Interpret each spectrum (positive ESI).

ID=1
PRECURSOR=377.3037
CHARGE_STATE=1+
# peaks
67.054|0.10 C5H7+
71.086|0.47 C5H11+
81.070|0.15 C6H9+
93.070|0.10 C7H9+
99.080|0.29 C6H11O+
165.127|0.43 C11H17O+
221.189|0.11 C15H25O+
261.220|0.10
359.293|0.16
377.305|1.00 precursor
//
Composition C24H41O3+; not identified further. Eluted at 459 s.

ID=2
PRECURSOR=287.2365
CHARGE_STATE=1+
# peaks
93.070|0.03 C7H9+
107.085|0.04 C8H11+
119.085|0.03 C9H11+
121.101|0.04 C9H13+
123.116|0.04 C9H15+
177.164|0.46 C13H21+
189.164|0.30 C14H21+ (loss of C6H10O)
259.242|0.23 C19H31+ (loss of CO)
269.225|0.14 C20H29+ (loss of H2O)
287.236|1.00 precursor
//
Composition C20H31O+; not identified further. Eluted at 467 s.

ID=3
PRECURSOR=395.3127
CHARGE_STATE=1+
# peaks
57.070|0.08 C4H9+
67.055|0.11 C5H7+
71.086|1.00 C5H11+
81.070|0.38 C6H9+
85.101|0.07 C6H13+
93.070|0.08 C7H9+
95.085|0.47 C7H11+
99.081|0.59 C6H11O+
107.086|0.08 C8H11+
377.304|0.50 C24H41O3+ (loss of H2O)
//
Composition C24H43O4+; not identified further. Class: Fatty Acyls. Eluted at 459 s.

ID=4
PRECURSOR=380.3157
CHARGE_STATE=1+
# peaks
55.055|0.04
67.054|0.08 C5H7+
72.081|1.00 C4H10N+
81.070|0.12 C6H9+
83.086|0.03
93.070|0.03
95.085|0.09 C7H11+
118.086|0.93 C5H12NO2+
245.226|0.03
334.313|0.06
//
Ion C23H42NO3+, likely [M+H]+ of C23H41NO3; structure open. Class: Carboxylic acids and derivatives. Eluted at 461 s.

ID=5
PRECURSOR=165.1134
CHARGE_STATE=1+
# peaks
83.060|0.63 C4H7N2+ (loss of C4H6N2)
100.024|0.28
107.060|0.42 C6H7N2+ (loss of C2H6N2)
113.964|0.25
115.964|0.42
124.087|0.94 C6H10N3+ (loss of C2H3N)
125.082|0.26 C5H9N4+ (loss of C3H4)
142.967|0.95
148.087|0.97 C8H10N3+ (loss of NH3)
165.113|1.00 precursor
//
Composition C8H13N4+; not identified further. Eluted at 459 s.

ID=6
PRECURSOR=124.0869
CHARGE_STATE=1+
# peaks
80.050|0.01 C5H6N+ (loss of CH4N2)
81.070|0.01
82.065|0.01 C5H8N+ (loss of CH2N2)
83.060|0.07 C4H7N2+ (loss of C2H3N)
84.044|0.01
84.056|0.01 C3H6N3+ (loss of C3H4)
96.044|0.01
97.028|0.01
107.060|0.04 C6H7N2+ (loss of NH3)
124.087|1.00 precursor
//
Composition C6H10N3+; not identified further. Class: Diazines. Eluted at 464 s.

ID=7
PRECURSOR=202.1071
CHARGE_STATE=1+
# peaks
73.029|0.10 C3H5O2+
98.024|0.07 C4H4NO2+
100.039|0.07 C4H6NO2+
111.968|0.20
116.034|0.08 C4H6NO3+ (loss of C5H10O)
119.957|0.06
124.075|0.21 C7H10NO+ (loss of C2H6O3)
142.086|0.28 C7H12NO2+ (loss of C2H4O2)
184.097|0.29 C9H14NO3+ (loss of H2O)
202.108|1.00 precursor
//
Composition C9H16NO4+; not identified further. Class: Organooxygen compounds. Eluted at 462 s.

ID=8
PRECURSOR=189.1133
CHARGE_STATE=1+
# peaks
105.070|0.08 C8H9+ (loss of C2H4N4)
107.061|0.07 C6H7N2+ (loss of C4H6N2)
119.086|0.09
147.117|0.07
148.087|0.25 C8H10N3+ (loss of C2H3N)
149.024|0.24
149.083|0.10 C7H9N4+ (loss of C3H4)
165.988|0.10
172.087|0.22 C10H10N3+ (loss of NH3)
189.115|1.00 precursor
//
Composition C10H13N4+; not identified further. Eluted at 466 s.

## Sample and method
Source given for the study: C57BL/6N
Instrument: Q Exactive
Preparation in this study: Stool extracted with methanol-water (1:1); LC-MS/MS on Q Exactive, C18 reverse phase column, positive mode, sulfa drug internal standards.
Material: control food
Extract: methanol-water (1:1)
Latitude and longitude as deposited: 42.06 N, 87.67 W
Method: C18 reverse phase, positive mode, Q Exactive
Time: surgery
Title: ONR Primary - Stool
